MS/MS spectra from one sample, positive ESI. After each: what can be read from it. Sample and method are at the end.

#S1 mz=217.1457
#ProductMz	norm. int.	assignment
79.0511	47
83.0867	76	C6H11+
96.0880	44
97.1021	82	C7H13+
98.1025	32
107.0913	82
125.0730	35
125.0980	279	C8H13O+ (loss of C3H8O3)
126.1028	82
129.1298	35	C8H17O+ (loss of C3H4O3)
135.0760	42
153.0944	95
155.1102	36
171.1425	91
172.1454	47
178.0862	36
183.1044	41	C10H15O3+ (loss of CH6O)
189.1144	61	C9H17O4+ (loss of C2H4)
198.1937	18
199.1337	347	C11H19O3+ (loss of H2O)
201.1367	26
217.1448	1000	C11H21O4+ (precursor)
Call: Ion C11H21O4+, likely [M+H]+ of C11H20O4; structure open. Elutes at 5.0 min.
Candidates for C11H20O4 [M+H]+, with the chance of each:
54% azelaic acid monoethyl ester, CCOC(=O)CCCCCCCC(=O)O
3% Undecanedioic acid, O=C(O)CCCCCCCCCC(=O)O
43% none of these

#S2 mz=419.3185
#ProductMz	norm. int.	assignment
109.1029	59	C8H13+
119.0858	91	C9H11+
121.1021	64	C9H13+
129.0921	86	C7H13O2+
131.0889	65
133.1031	169	C10H13+
135.1180	85	C10H15+
143.0854	62	C11H11+
145.1027	123	C11H13+
147.1176	98	C11H15+
159.1192	203	C12H15+
161.1342	186	C12H17+
173.1346	85	C13H17+
175.1160	86
177.1319	67
189.1296	64	C13H17O+
209.1539	62	C13H21O2+
213.1676	78
215.1785	72	C16H23+
241.1975	69
337.2542	274	C24H33O+ (loss of C2H10O3)
355.2651	232	C24H35O2+ (loss of C2H8O2)
356.2647	72
371.2996	104
383.2968	1000	C26H39O2+ (loss of 2 H2O)
384.3001	299
401.3084	908	C26H41O3+ (loss of H2O)
402.3120	227
Call: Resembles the [M+H]+ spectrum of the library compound (COC(=O)CCC(C)C1CCC2C3CC(=O)C4CC(O)CCC4(C)C3CCC12C, m/z 405.2999); the precursor differs by +CH2. 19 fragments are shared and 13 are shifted. That gives C26H42O4 ([M+H]+). The scaffold is a hypothesis. Elutes at 6.5 min.

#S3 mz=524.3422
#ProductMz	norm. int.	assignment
81.0701	61	C6H9+
119.0887	115	C6H15S+
132.1051	87
133.1007	117	C10H13+
135.1212	72
142.0286	269
145.1025	66	C11H13+
147.1168	54	C11H15+
150.0593	458	C5H12NO2S+
159.1200	89	C9H19S+
201.1671	53
213.1658	84
215.1824	82
229.1609	65
243.1776	63
321.2574	141
339.2696	139
340.2758	65
488.3188	1000	C29H46NO3S+ (loss of 2 H2O)
489.3225	322
490.3244	92
503.3431	63
506.3332	455	C29H48NO4S+ (loss of H2O)
507.3288	119
508.3354	81
521.3402	84
522.3221	67
524.3445	323	C29H50NO5S+ (precursor)
Call: The ion is C29H50NO5S+. Elutes at 6.7 min.

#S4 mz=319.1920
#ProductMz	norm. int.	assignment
88.0392	139
93.0704	125	C7H9+
109.1011	125	C8H13+
122.0749	157
135.1171	190	C10H15+
149.0988	306	C10H13O+
151.0599	139
158.9759	139
165.0924	1000	C10H13O2+
166.0990	278
171.1219	148
175.1127	231	C12H15O+
189.0897	282
203.1055	579	C13H15O2+
217.1634	213
221.0822	130	C12H13O4+ (loss of C7H14)
221.1342	190	C17H17+ (loss of C2H10O4)
243.1430	130
263.7286	153
272.2030	139
275.2115	139
283.1699	329	C19H23O2+ (loss of 2 H2O)
285.1530	139	C18H21O3+ (loss of CH6O)
297.1588	144
301.1786	273	C19H25O3+ (loss of H2O)
302.1842	134
317.2022	181
319.1888	699	C19H27O4+ (precursor)
Call: Ion formula probably C19H27O4+. Elutes at 5.5 min.

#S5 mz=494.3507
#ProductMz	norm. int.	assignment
81.0681	175
115.0403	142	C5H7O3+
120.0650	146	C4H10NO3+
121.1010	120	C9H13+
131.0889	98
135.1190	234	C10H15+
153.0940	146
161.1362	136
175.1497	132	C13H19+
185.1318	98	C14H17+
191.1146	120
202.1105	128	C9H16NO4+
213.1595	112
229.1644	167
241.1978	148	C18H25+
253.1599	159	C18H21O+
293.1866	108
297.2216	114
321.2622	195	C17H37O5+
339.2699	679
357.2776	177	C24H37O2+
458.3279	1000	C28H44NO4+ (loss of 2 H2O)
459.3324	201
475.3735	104
476.3393	604	C28H46NO5+ (loss of H2O)
477.3258	142	C28H45O6+ (loss of NH3)
491.3052	256
494.3454	201	C28H48NO6+ (precursor)
Call: The ion is C28H48NO6+. Class: Steroids and steroid derivatives. Elutes at 5.8 min.

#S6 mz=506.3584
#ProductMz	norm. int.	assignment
86.0969	104	C5H12N+
104.1075	771	C5H14NO+
105.1108	60
124.9998	196	C2H6O4P+
166.0665	48	C12H8N+
181.0288	34
184.0756	1000
185.0756	33
240.1002	58	C8H19NO5P+
313.2829	22
327.3029	25
339.2901	131	C21H39O3+
366.3027	21
492.3383	53
503.3354	70
506.3586	540	C26H53NO6P+ (precursor)
Call: [M+H]+ of LPC O-18:2, C26H52NO6P. Elutes at 8.0 min.

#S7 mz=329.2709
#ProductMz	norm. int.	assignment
79.0532	45	C6H7+
81.0696	295	C6H9+
95.0866	62	C7H11+
97.1022	264	C7H13+
107.0878	53	C8H11+
109.1032	166	C8H13+
111.1166	39
121.1013	162	C9H13+
122.1049	38
123.1191	114	C9H15+
125.1000	46
135.1191	267	C10H15+
137.1347	152	C10H17+
139.1174	45
149.1331	90	C11H17+
151.1502	58	C11H19+
187.2285	60
219.2127	479	C16H27+
220.2187	123
237.2233	1000	C16H29O+ (loss of C3H8O3)
238.2253	135
239.2360	69	C16H31O+ (loss of C3H6O3)
255.2339	259	C16H31O2+ (loss of C3H6O2)
286.3155	41
311.2617	463	C19H35O3+ (loss of H2O)
312.2588	198
327.3833	729
329.2710	212	C19H37O4+ (precursor)
Call: The ion is C19H37O4+. Elutes at 8.8 min.

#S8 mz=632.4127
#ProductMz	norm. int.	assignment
159.1245	42	C6H15N4O+
183.1114	45
215.1846	47
261.1862	42
319.2516	46
337.2524	46
355.1991	64
355.2658	1000
356.2708	174
373.2786	282
374.2832	116
391.2804	52
393.2059	47	C21H25N6O2+
411.2236	92
419.2634	46
429.2337	144
447.2481	271
448.2482	86
465.2539	471
466.2539	78
467.2956	45
483.2738	97
614.4025	172	C36H49FN7O+ (loss of H2O)
615.4030	50
623.4116	123
623.9074	90
629.3610	48
632.4126	680	C36H51FN7O2+ (precursor)
Call: C36H51FN7O2+ fits the precursor and fragments; [M+H]+ of C36H50FN7O2. Structure not assigned. Elutes at 5.7 min.

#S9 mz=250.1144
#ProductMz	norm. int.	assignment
95.0871	50	C7H11+
111.0236	19
125.0069	25
134.0504	51
135.1170	31
140.0279	22
152.1197	20
155.0644	35	C7H11N2S+ (loss of C4H5N3)
155.0898	31
157.0906	17
163.0806	27
165.0236	111	C6H5N4S+ (loss of C5H11N)
167.0341	49
169.1032	25
182.0513	733	C6H8N5S+ (loss of C5H8)
183.0497	75
184.0484	19
194.0528	128	C7H8N5S+ (loss of C4H8)
197.1286	19
203.1518	67
221.0970	30
223.0318	17
227.1704	29
231.1795	22
233.1887	41
240.1187	29
241.1080	31
250.1142	1000	C11H16N5S+ (precursor)
Call: Ion C11H16N5S+, likely [M+H]+ of C11H15N5S; structure open. Class: Imidazopyrimidines. Elutes at 4.5 min.
Candidates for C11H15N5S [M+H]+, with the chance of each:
33% N-(3-methylbut-2-enyl)-2-methylsulfanyl-7H-purin-6-amine, CSc1nc(NCC=C(C)C)c2[nH]cnc2n1
67% none of these

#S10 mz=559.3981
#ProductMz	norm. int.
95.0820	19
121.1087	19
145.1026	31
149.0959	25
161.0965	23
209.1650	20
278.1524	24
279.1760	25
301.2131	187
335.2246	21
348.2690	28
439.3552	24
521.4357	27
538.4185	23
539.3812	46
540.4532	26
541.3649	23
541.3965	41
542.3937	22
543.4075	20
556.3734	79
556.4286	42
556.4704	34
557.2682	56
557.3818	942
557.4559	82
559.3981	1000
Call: Unassigned. Elutes at 10.2 min.

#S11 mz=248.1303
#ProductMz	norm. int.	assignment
97.0639	45	C6H9O+
105.0708	294	C8H9+
106.9090	37
108.0817	48	C7H10N+
116.0711	759	C5H10NO2+
116.1427	40
117.0669	88
133.0628	72
137.0961	37	C9H13O+
155.0790	48
157.0634	67
167.1424	91
170.0791	78
182.0167	29
182.0701	59
202.0948	45
202.1235	219	C13H16NO+ (loss of CH2O2)
203.1268	32
204.0846	43
214.0500	48
219.1431	61
221.0239	70
230.0958	88
230.2167	48
233.1408	61
235.1012	86
238.0952	78
248.1285	1000	C14H18NO3+ (precursor)
Call: Ion C14H18NO3+, likely [M+H]+ of C14H17NO3; structure open. Class: Carboxylic acids and derivatives. Elutes at 3.8 min.
Candidates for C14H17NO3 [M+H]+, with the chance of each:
45% 1-(3-phenylpropanoyl)pyrrolidine-2-carboxylic acid, O=C(O)C1CCCN1C(=O)CCc1ccccc1
55% none of these

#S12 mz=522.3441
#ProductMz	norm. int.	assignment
123.0788	85
130.0525	191	C5H8NO3+
135.1185	113	C10H15+
147.0818	88	C10H11O+
148.0630	496	C5H10NO4+
191.1523	148
211.1545	128
253.2002	91
297.2251	120	C21H29O+
321.2601	139
337.2552	110
339.2706	465	C24H35O+
455.3202	85
486.3242	1000	C29H44NO5+ (loss of 2 H2O)
487.3212	269
502.3192	131
503.3395	129
504.2701	98
504.3331	923	C29H46NO6+ (loss of H2O)
505.3387	170
506.3409	172
508.3404	83
519.2319	87
519.3315	224
520.2912	85
520.3282	157
520.5581	88
522.3401	770	C29H48NO7+ (precursor)
Call: The ion is C29H48NO7+. Class: Steroids and steroid derivatives. Elutes at 5.8 min.

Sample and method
Source: Mus musculus
Instrument: maXis
Study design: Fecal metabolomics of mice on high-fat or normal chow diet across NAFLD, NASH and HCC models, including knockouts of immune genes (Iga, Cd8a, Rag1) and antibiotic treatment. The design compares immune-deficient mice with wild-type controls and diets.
Antibiotics: none
Treatment: high-fat diet
Extract: ethanol-water (9:1)
Health: NASH, HCC, CD8KO
Strain: C57Bl/6
Method: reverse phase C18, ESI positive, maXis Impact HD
Time: 11 months
Genotype: Cd8a knockout
Material: feces
Study: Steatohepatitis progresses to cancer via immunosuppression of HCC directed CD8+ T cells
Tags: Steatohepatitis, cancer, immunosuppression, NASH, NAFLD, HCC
